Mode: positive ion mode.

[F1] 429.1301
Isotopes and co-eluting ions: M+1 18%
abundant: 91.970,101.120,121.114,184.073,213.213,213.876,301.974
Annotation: Not annotated. RT 11.6 min. Collision energy 30.

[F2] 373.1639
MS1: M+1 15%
abundant: 107.049 [C7H7O+],133.065 [C9H9O+],145.065 [C10H9O+]
less abundant: 105.070 [C8H9+],121.065 [C8H9O+],163.075 [C10H11O2+],205.086 [C12H13O3+]
low abundance: 63.002,106.074,111.104,117.070 [C9H9+],119.049,131.049,134.068,135.080,146.068,147.080 [C10H11O+],159.081 [C11H11O+],171.080 [C12H11O+],181.085,255.106,328.899
Annotation: Composition C21H25O6+; not identified further. RT 11.6 min. Collision energy 30.

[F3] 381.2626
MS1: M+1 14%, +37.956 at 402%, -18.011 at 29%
abundant: 83.086 [C6H11+],111.081 [C7H11O+],175.097 [C8H15O4+]
less abundant: 55.055 [C4H7+],69.070 [C5H9+],71.086 [C5H11+],81.070 [C6H9+],91.055 [C7H7+],93.070 [C7H9+],95.086 [C7H11+],119.086 [C9H11+],129.091 [C7H13O2+],133.101 [C10H13+],157.086 [C8H13O3+],209.117 [C12H17O3+],345.244
low abundance: 95.049 [C6H7O+],99.081 [C6H11O+],107.086 [C8H11+],109.102 [C8H13+],173.132 [C13H17+],189.163 [C14H21+]
Annotation: Composition C22H37O5+; not identified further. RT 11.6 min. Collision energy 30.

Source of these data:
Organism: Mus musculus
Instrument: Thermo Q Exactive Orbitrap
Material: kidney
Strain: C57BL/6
Time: day 21 after surgery
Method: positive mode
Treatment: unilateral ischemia-reperfusion (UIR)
Study: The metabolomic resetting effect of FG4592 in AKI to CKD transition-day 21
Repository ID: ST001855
